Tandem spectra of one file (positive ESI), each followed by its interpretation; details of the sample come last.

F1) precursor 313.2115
313.2113	199	precursor
296.1852	55	C16H26NO4+ (NH3 lost)
184.1694	98	C11H22NO+
167.1429	141	C11H19O+
149.1325	95	C11H17+
147.0763	369	C5H11N2O3+
130.0498	999	C5H8NO3+
129.0657	262	C5H9N2O2+
111.0804	38
107.0855	34
101.0709	100	C4H9N2O+
93.0699	56	C7H9+
85.0284	59	C4H5O2+
84.0444	245	C4H6NO+
83.0856	125	C6H11+
83.0604	78	C4H7N2+
81.0700	42	C6H9+
69.0702	41	C5H9+
Annotation: Composition C16H29N2O4+; not identified further. Class: Carboxylic acids and derivatives. Confidence 1.00. Retention time: 272 s.

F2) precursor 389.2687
389.2679	144	precursor
371.2578	429	C24H35O3+ (H2O lost)
354.2502	143
353.2473	999	C24H33O2+ (2 H2O lost)
335.2364	765	C24H31O+ (3 H2O lost)
317.2261	331	C24H29+ (H8O4 lost)
271.1685	236	C18H23O2+
253.1581	198
245.1534	222	C16H21O2+
235.1481	195
227.1429	170	C16H19O+
225.1637	131	C17H21+
209.1327	158	C16H17+
197.1321	135	C15H17+
157.1009	150	C12H13+
143.0854	133	C11H11+
95.0854	185	C7H11+
93.0700	132	C7H9+
Annotation: Composition C24H37O4+; not identified further. Class: Steroids and steroid derivatives. Confidence 1.00. Retention time: 276 s.

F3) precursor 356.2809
356.2807	575	precursor
297.2069	93	C17H29O4+ (C3H9N lost)
237.1117	122
202.1068	129	C9H16NO4+
167.9191	87
135.1164	82	C10H15+
123.1171	81	C9H15+
85.0284	999	C4H5O2+
81.0698	86	C6H9+
61.0400	53
60.0812	74	C3H10N+
Annotation: Fragments are those of a acylcarnitine. Mass fits CAR 13:1, C20H37NO4, as [M+H]+. Retention time: 307 s.

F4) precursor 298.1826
281.1565	273	C16H25O2S+ (NH3 lost)
161.1326	999	C12H17+
159.1166	228	C12H15+
133.1010	304	C10H13+
121.1009	329	C9H13+
119.0855	579	C9H11+
115.0576	374	C6H11S+
109.1011	408	C8H13+
107.0856	318	C8H11+
105.0699	519	C8H9+
95.0855	738	C7H11+
93.0698	636	C7H9+
91.0543	351	C7H7+
81.0700	777	C6H9+
79.0543	542	C6H7+
69.0702	213	C5H9+
67.0546	593	C5H7+
61.0400	468
Annotation: Level 4: C16H28NO2S+. Retention time: 274 s.

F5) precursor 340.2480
340.2481	477	precursor
281.1739	100	C16H25O4+ (C3H9N lost)
281.1373	40
197.1164	40	C11H17O3+
179.1429	49	C12H19O+
179.1062	44	C11H15O2+
161.1323	70	C12H17+
137.1320	34
135.1167	51	C10H15+
95.0853	56	C7H11+
85.0284	999	C4H5O2+
81.0698	42	C6H9+
60.0811	84	C3H10N+
Annotation: CAR 12:2, C19H33NO4, [M+H]+; acylcarnitine by its class-specific fragments. Retention time: 272 s.

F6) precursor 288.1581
288.1593	633	precursor
203.0699	999	C12H11O3+ (C5H11N lost)
167.1273	61
137.0594	136	C8H9O2+
123.1169	107	C9H15+
112.0748	63	C6H10NO+
107.0852	82	C8H11+
95.0855	197	C7H11+
93.0698	56	C7H9+
85.0286	61	C4H5O2+
81.0700	230	C6H9+
61.0402	102
56.9751	49
Annotation: Composition C17H22NO3+; not identified further. Class: Phenols. Confidence 0.99. Retention time: 277 s.

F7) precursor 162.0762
162.0769	101	precursor
144.0653	134	C6H10NO3+ (H2O lost)
139.9817	90
139.0292	294
135.0073	126
120.0655	203	C4H10NO3+ (C2H2O lost)
116.9967	87
107.0290	134
105.0335	576
102.0549	143	C4H8NO2+ (C2H4O2 lost)
98.0236	999	C4H4NO2+ (C2H8O2 lost)
97.0285	76	C5H5O2+ (CH7NO2 lost)
89.0184	263
84.9596	255
76.0393	103	C2H6NO2+ (C4H6O2 lost)
74.0602	244	C3H8NO+ (C3H4O3 lost)
61.0400	110
56.9653	70
Annotation: Ion C6H12NO4+, likely [M+H]+ of C6H11NO4; structure open. Confidence 0.95. Retention time: 273 s.
Candidates for C6H11NO4 [M+H]+, with the chance of each: 0.06 N-acetyl-threonine, CC(=O)NC(C(=O)O)C(C)O; 0.04 3-hydroxybutyroyl glycine, CC(O)CC(=O)NCC(=O)O; 0.90 none of these

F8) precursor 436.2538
225.1852	221	C14H25O2+
207.1744	900	C14H23O+
189.1637	999	C14H21+
165.1638	152	C12H21+
161.1322	119	C12H17+
147.1169	202	C11H15+
133.1011	331	C10H13+
123.1167	259	C9H15+
119.0854	197	C9H11+
111.1166	144	C8H15+
109.1011	344	C8H13+
107.0855	143	C8H11+
97.1012	346	C7H13+
95.0855	318	C7H11+
83.0856	233	C6H11+
81.0700	258	C6H9+
69.0702	242	C5H9+
67.0546	128	C5H7+
Annotation: Ion C20H38NO9+, likely [M+NH4]+ of C20H34O9; structure open. Confidence 0.95. Retention time: 271 s.

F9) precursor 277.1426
277.1428	269	precursor
259.1325	663	C16H19O3+ (H2O lost)
241.1224	316	C16H17O2+ (2 H2O lost)
232.1409	53
231.1378	999	C15H19O2+ (CH2O2 lost)
226.1005	54
217.1212	202
215.1068	253	C14H15O2+ (C2H6O2 lost)
213.1270	182	C15H17O+ (CH2O2 + H2O lost)
203.1429	56	C14H19O+ (C2H2O3 lost)
203.1063	218	C13H15O2+ (C3H6O2 lost)
189.1279	67	C13H17O+ (C3H4O3 lost)
189.0908	243	C12H13O2+ (C4H8O2 lost)
185.1328	55	C14H17+ (C2H4O4 lost)
165.0910	260	C10H13O2+
151.0749	116	C9H11O2+
139.0751	128	C8H11O2+
93.0698	58	C7H9+
Annotation: Ion C16H21O4+, likely [M+H]+ of C16H20O4; structure open. Confidence 0.84. Retention time: 299 s.
Candidates, with the chance of each: 0.21 CC1=C(C)C(=O)C(CCC2(C)CCC(=O)O2)=C(C)C1=O as [M+H]+; 0.16 CC(=CCC1=C(C)C(=O)C(C)=C(C)C1=O)CCC(=O)O as [M+H]+; 0.07 Tocopheronic acid, CC1=C(C)C(=O)C(CCC(C)(O)CCC(=O)O)=C(C)C1=O as [M+H-H2O]+; 0.56 none of these

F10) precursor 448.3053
448.3054	260	precursor
430.2951	192	C26H40NO4+ (H2O lost)
373.2740	139	C24H37O3+ (C2H5NO2 lost)
355.2630	470	C24H35O2+ (C2H7NO3 lost)
337.2520	255	C24H33O+
319.2414	105	C24H31+
319.2043	235	C23H27O+
310.2607	108
309.2567	930	C23H33+
231.1406	96
199.1478	115	C15H19+
153.1275	114	C10H17O+
149.1325	189	C11H17+
147.1165	102	C11H15+
145.1011	433	C11H13+
134.0681	262
133.0647	999	C9H9O+
107.0854	96	C8H11+
Annotation: Composition C26H42NO5+; not identified further. Class: Steroids and steroid derivatives. Confidence 1.00. Retention time: 288 s.

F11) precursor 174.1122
174.1129	999	precursor
156.1021	528	C8H14NO2+ (H2O lost)
151.9380	127
150.0137	155
146.0598	268
131.9740	184
128.1069	360	C7H14NO+ (CH2O2 lost)
128.0705	178	C6H10NO2+ (C2H6O lost)
122.0191	153
114.0547	150	C5H8NO2+ (C3H8O lost)
113.9640	202
100.0755	226	C5H10NO+ (C3H6O2 lost)
100.0391	123	C4H6NO2+ (C4H10O lost)
97.0283	138	C5H5O2+ (C3H11NO lost)
89.9636	112
86.0965	505	C5H12N+ (C3H4O3 lost)
86.0601	118	C4H8NO+ (C4H8O2 lost)
82.0652	148	C5H8N+ (C3H8O3 lost)
Annotation: Ion C8H16NO3+, likely [M+H]+ of C8H15NO3; structure open. Confidence 0.95. Retention time: 277 s.
Candidates for C8H15NO3 [M+H]+, with the chance of each: 0.18 N-acetyl-l-leucine, CC(=O)NC(CC(C)C)C(=O)O; 0.04 N-Acetyl-allo-isoleucine, CCC(C)C(NC(C)=O)C(=O)O; 0.04 N-acetyl-d-norleucine, CCCCC(NC(C)=O)C(=O)O; 0.74 none of these

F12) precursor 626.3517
415.3073	177	C26H41NO3+•
414.2999	999	C26H40NO3+
391.2852	49	C24H39O4+
373.2741	145	C24H37O3+
355.2620	145	C24H35O2+
339.2692	278	C24H35O+
321.2563	119	C24H33+
215.1798	111	C16H23+
201.1636	132	C15H21+
189.1648	51
175.1480	102	C13H19+
163.1478	51	C12H19+
161.1324	110	C12H17+
159.1171	54	C12H15+
158.0812	116	C7H12NO3+
147.1168	46	C11H15+
121.1013	61	C9H13+
76.0396	214	C2H6NO2+
Annotation: Ion C32H52NO11+, likely [M+H]+ of C32H51NO11; structure open. Class: Steroids and steroid derivatives. Confidence 0.93. Retention time: 280 s.
Candidates for C32H51NO11 [M+H]+, with the chance of each: 0.17 Glycochenodeoxycholic acid 3-glucuronide, CC(CCC(=O)NCC(=O)O)C1CCC2C3C(O)CC4CC(OC5OC(C(=O)O)C(O)C(O)C5O)CCC4(C)C3CCC12C; 0.12 CC(CCC(=O)NCC(=O)O)C1CCC2C3CCC4CC(OC5OC(C(=O)O)C(O)C(O)C5O)CCC4(C)C3CC(O)C12C (in silico); 0.71 none of these

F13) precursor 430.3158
430.3162	999	precursor
353.2320	87	C20H33O5+ (C3H11NO lost)
209.1900	86	C14H25O+
191.1794	137	C14H23+
135.1167	166	C10H15+
134.0682	129
133.0647	400	C9H9O+
121.1012	218	C9H13+
109.1012	178	C8H13+
107.0856	85	C8H11+
95.0855	150	C7H11+
93.0699	67	C7H9+
85.0285	229	C4H5O2+
81.0700	114	C6H9+
69.0701	66	C5H9+
67.0546	86	C5H7+
60.0812	117	C3H10N+
57.0703	72	C4H9+
Annotation: Fragments are those of a acylcarnitine. Mass fits CAR 16:1;O2, C23H43NO6, as [M+H]+. Retention time: 288 s.

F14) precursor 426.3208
374.2773	33
373.2736	256	C24H37O3+ (2 H2O + NH3 lost)
356.2664	125
355.2631	999	C24H35O2+ (H9NO3 lost)
337.2520	70	C24H33O+ (H11NO4 lost)
319.2414	49
245.1533	54
227.1789	34	C17H23+
227.1434	37	C16H19O+
213.1637	73	C16H21+
199.1476	44	C15H19+
159.1167	55	C12H15+
147.1168	35	C11H15+
145.1010	40	C11H13+
107.0854	32	C8H11+
Annotation: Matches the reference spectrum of cholic acid. Formula C24H40O5, ion [M+NH4]+, structure CC(CCC(=O)O)C1CCC2C3C(O)CC4CC(O)CCC4(C)C3CC(O)C12C. Compound class: Lipids and lipid-like molecules > Steroids and steroid derivatives. Retention time: 297 s.

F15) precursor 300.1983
283.1720	328	C16H27O2S+ (NH3 lost)
205.1586	126	C14H21O+ (C2H9NOS lost)
187.1480	141	C14H19+
163.1481	999	C12H19+
161.1325	147	C12H17+
139.0753	136	C8H11O2+
135.0803	121	C9H11O+
123.1167	119	C9H15+
121.1011	272	C9H13+
121.0647	106	C8H9O+
109.1011	113	C8H13+
107.0854	314	C8H11+
95.0854	200	C7H11+
93.0698	443	C7H9+
81.0700	270	C6H9+
79.0543	251	C6H7+
69.0702	141	C5H9+
67.0545	130	C5H7+
Annotation: Composition C16H30NO2S+; not identified further. Confidence 0.93. Retention time: 289 s.

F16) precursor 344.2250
240.1960	31
239.1468	179	C14H23OS+
226.2163	68	C14H28NO+
223.1689	66	C14H23O2+
222.1854	166	C14H24NO+
155.1429	65	C10H19O+
95.0855	76	C7H11+
94.0321	869	C2H8NOS+
85.0284	174	C4H5O2+
81.0699	86	C6H9+
77.0057	999	C2H5OS+
Annotation: Composition C18H34NO3S+; not identified further. Confidence 0.93. Retention time: 289 s.

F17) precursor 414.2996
414.3009	958	precursor
339.2682	497	C24H35O+ (C2H5NO2 lost)
321.2572	484	C24H33+ (C2H7NO3 lost)
215.1793	380	C16H23+
201.1637	566	C15H21+
175.1482	294	C13H19+
161.1326	359	C12H17+
159.1163	349	C12H15+
158.0813	508	C7H12NO3+
149.1325	284	C11H17+
147.1171	285	C11H15+
135.1169	287	C10H15+
133.1009	333	C10H13+
109.1010	296	C8H13+
107.0854	325	C8H11+
95.0855	321	C7H11+
81.0699	300	C6H9+
76.0395	999	C2H6NO2+
Annotation: Composition C26H40NO3+; not identified further. Class: Steroids and steroid derivatives. Confidence 1.00. Retention time: 271 s.

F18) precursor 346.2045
346.2049	141	precursor
207.1745	416	C14H23O+
189.1638	732	C14H21+
165.1637	999	C12H21+
163.1480	125	C12H19+
133.1011	274	C10H13+
123.1166	236	C9H15+
119.0856	253	C9H11+
109.1011	492	C8H13+
107.0852	221	C8H11+
97.1011	162	C7H13+
95.0855	638	C7H11+
93.0699	170	C7H9+
88.0393	135	C3H6NO2+
83.0858	253	C6H11+
81.0700	584	C6H9+
69.0702	239	C5H9+
67.0546	168	C5H7+
Annotation: Composition C17H32NO4S+; not identified further. Confidence 0.97. Retention time: 300 s.

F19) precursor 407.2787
389.2681	115	C24H37O4+ (H2O lost)
371.2579	274	C24H35O3+ (2 H2O lost)
354.2508	119
353.2473	999	C24H33O2+ (3 H2O lost)
335.2363	292	C24H31O+ (H8O4 lost)
325.2519	78	C23H33O+ (CH6O4 lost)
307.2411	475	C23H31+
271.1687	90
245.1529	88	C16H21O2+
243.1376	487
231.1740	73	C16H23O+
225.1637	81
213.1636	194	C16H21+
199.1480	101	C15H19+
197.1321	142	C15H17+
147.1167	119	C11H15+
145.1011	106	C11H13+
109.1011	70	C8H13+
Annotation: [M+H]+ of 3-alpha-7-beta-12-keto (C24H38O5); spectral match. CC(CCC(=O)O)C1CCC2C3C(O)CC4CC(O)CCC4(C)C3CC(=O)C12C. (Lipids and lipid-like molecules / Steroids and steroid derivatives). Retention time: 278 s.

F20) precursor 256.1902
256.1893	174	precursor
210.1857	61	C13H24NO+ (CH2O2 lost)
196.9929	56
177.0289	131
172.9814	64
167.0856	59
159.0191	71
154.9707	85
135.0074	55
132.1018	843	C6H14NO2+
125.0961	89	C8H13O+
98.9860	34
97.1011	247	C7H13+
89.0599	34
86.0965	999	C5H12N+
83.0855	90	C6H11+
69.0701	54	C5H9+
55.0547	161	C4H7+
Annotation: Ion C14H26NO3+, likely [M+H]+ of C14H25NO3; structure open. Class: Carboxylic acids and derivatives. Confidence 0.84. Retention time: 294 s.

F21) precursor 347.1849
311.1651	363	C20H23O3+ (2 H2O lost)
301.1793	521	C19H25O3+ (CH2O2 lost)
283.1689	999	C19H23O2+ (CH2O2 + H2O lost)
255.1735	402	C18H23O+ (C2H4O4 lost)
241.1586	391	C17H21O+
223.1482	569	C17H19+
183.1164	380	C14H15+
175.1115	427	C12H15O+
171.1169	677	C13H15+
159.1170	531	C12H15+
145.1007	415	C11H13+
123.0803	800	C8H11O+
119.0854	682	C9H11+
107.0853	548	C8H11+
105.0701	366	C8H9+
95.0854	881	C7H11+
93.0697	491	C7H9+
71.0495	380	C4H7O+
Annotation: Composition C20H27O5+; not identified further. Confidence 1.00. Retention time: 284 s.

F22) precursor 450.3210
414.3002	999	C26H40NO3+ (2 H2O lost)
339.2681	538	C24H35O+
321.2560	393
221.1901	495
203.1796	518	C15H23+
201.1638	357	C15H21+
175.1482	386	C13H19+
161.1321	413	C12H17+
159.1170	257	C12H15+
158.0812	253	C7H12NO3+
147.1168	467	C11H15+
133.1011	341	C10H13+
121.1011	270	C9H13+
119.0853	295	C9H11+
107.0854	267	C8H11+
95.0857	334	C7H11+
81.0699	304	C6H9+
76.0395	540	C2H6NO2+
Annotation: Tentative: Glycoursodeoxycholic acid (C26H43NO5, [M+H]+), CC(CCC(=O)NCC(=O)O)C1CCC2C3C(O)CC4CC(O)CCC4(C)C3CCC12C, or a close isomer. Ambiguous: glycodeoxycholic acid (CC(CCC(=O)NCC(=O)O)C1CCC2C3CCC4CC(O)CCC4(C)C3CC(O)C12C) fits too. Belongs to Steroids and steroid derivatives. Retention time: 274 s.

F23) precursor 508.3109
297.2416	237	C18H33O3+
279.2312	999	C18H31O2+
261.2208	154	C18H29O+
189.1122	137	C9H17O4+
141.0181	102	C6H5O4+
139.1116	96	C9H15O+
137.1324	101	C10H17+
135.1168	89	C10H15+
125.0959	93	C8H13O+
123.1167	155	C9H15+
121.1011	154	C9H13+
109.1011	220	C8H13+
107.0854	104	C8H11+
97.1012	131	C7H13+
95.0854	351	C7H11+
81.0699	329	C6H9+
69.0701	104	C5H9+
67.0545	195	C5H7+
Annotation: Ion C24H46NO10+, likely [M+NH4]+ of C24H42O10; structure open. Class: Fatty Acyls. Confidence 0.97. Retention time: 288 s.
Candidates for C24H42O10 [M+NH4]+, with the chance of each: 0.11 12-Hydroxy-13-O-glucuronoside-octadec-9Z-enoate, CCCCCC(O)C(CC=CCCCCCCCC(=O)O)OC1OC(C(=O)O)C(O)C(O)C1O; 0.11 12-O-Glucuronoside-13-hydroxyoctadec-9Z-enoate, CCCCCC(OC1OC(C(=O)O)C(O)C(O)C1O)C(O)CC=CCCCCCCCC(=O)O; 0.06 9-Hydroxy-10-O-glucuronoside-12Z-octadecenoate, CCCCCC=CCC(OC1OC(C(=O)O)C(O)C(O)C1O)C(O)CCCCCCCC(=O)O; 0.04 10-Hydroxy-octadec-12Z-enoate-9-glucuronide, CCCCCC=CCC(O)C(CCCCCCCC(=O)O)OC1OC(C(=O)O)C(O)C(O)C1O; 0.68 none of these

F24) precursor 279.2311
279.2310	845	precursor
261.2215	134	C18H29O+ (H2O lost)
165.0902	123	C10H13O2+
159.1167	116
149.0234	307
137.1322	145	C10H17+
135.1171	147	C10H15+
123.1166	288	C9H15+
121.1010	244	C9H13+
119.0854	117	C9H11+
109.1012	489	C8H13+
107.0855	113	C8H11+
95.0855	820	C7H11+
93.0699	149	C7H9+
81.0699	999	C6H9+
79.0544	112	C6H7+
69.0701	270	C5H9+
67.0545	717	C5H7+
Annotation: Composition C18H31O2+; not identified further. Class: Fatty Acyls. Confidence 1.00. Retention time: 295 s.

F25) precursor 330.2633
330.2632	424	precursor
271.1899	124	C15H27O4+ (C3H9N lost)
85.1011	34
85.0284	999	C4H5O2+
71.0858	35
60.0812	85	C3H10N+
Annotation: Level 3: CAR 11:0 | C18H35NO4 | [M+H]+. Retention time: 287 s.

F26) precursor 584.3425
391.2842	421	C24H39O4+
381.2285	42	C21H33O6+
374.2769	76
373.2740	798	C24H37O3+
355.2629	999	C24H35O2+
337.2523	273
319.2410	49	C24H31+
282.0643	41
247.1682	43	C16H23O2+
238.8473	41
173.1327	37
167.1071	39
119.8415	39
116.9084	33
87.0021	35
75.9008	35
Annotation: Ion C30H50NO10+, likely [M+NH4]+ of C30H46O10; structure open. Class: Steroids and steroid derivatives. Confidence 0.97. Retention time: 278 s.

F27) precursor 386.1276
386.1285	999	precursor
369.2422	218
367.2988	65
311.1989	62
231.1237	248	C12H15N4O+
230.1161	162	C12H14N4O+•
229.1082	381	C12H13N4O+
155.0864	39	C12H11+
145.1002	48	C11H13+
135.1169	44	C10H15+
123.1169	52	C9H15+
122.0270	69	C3H8NO2S+
118.8669	41
116.9529	39
109.1013	61	C8H13+
97.0646	41	C6H9O+
95.0857	76	C7H11+
81.0699	51	C6H9+
Annotation: Ion C18H20N5O3S+, likely [M+H]+ of C18H19N5O3S; structure open. Confidence 0.90. Retention time: 308 s.

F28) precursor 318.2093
318.2090	66	precursor
189.1632	44	C14H21+
165.1637	82	C12H21+
109.1012	80	C8H13+
95.0855	105	C7H11+
94.0321	972	C2H8NOS+
83.0856	36
81.0700	99	C6H9+
77.0057	999	C2H5OS+
76.0217	89	C2H6NS+
69.0701	47	C5H9+
67.0545	43	C5H7+
Annotation: Composition C16H32NO3S+; not identified further. Confidence 0.96. Retention time: 274 s.

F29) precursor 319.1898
319.1905	69	precursor
301.1791	219	C19H25O3+ (H2O lost)
283.1686	218	C19H23O2+ (2 H2O lost)
273.1828	38
273.1501	39
205.1223	47	C13H17O2+
203.1065	247	C13H15O2+
191.1062	52	C12H15O2+
189.0909	88	C12H13O2+
177.0910	109	C11H13O2+
166.0944	54
165.0910	999	C10H13O2+
149.0962	110	C10H13O+
137.0961	38
125.0961	52	C8H13O+
109.1014	41	C8H13+
97.1010	45	C7H13+
93.0698	46	C7H9+
Annotation: Composition C19H27O4+; not identified further. Confidence 1.00. Retention time: 295 s.

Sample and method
Sample origin: Homo sapiens
Mass spectrometer: Q Exactive
Study design: Urine metabolomics of children and adolescents comparing healthy participants with those with type 1 diabetes. Untargeted LC-MS/MS profiling of urine samples, with solvent blanks, washes and standard mixes as controls.
Preparation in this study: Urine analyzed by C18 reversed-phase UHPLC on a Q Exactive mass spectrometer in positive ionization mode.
Clinical group: type 1 diabetes
Method: C18 RP-UHPLC positive mode, Q Exactive
Material: urine
Dataset: SEED Grants - - Urine
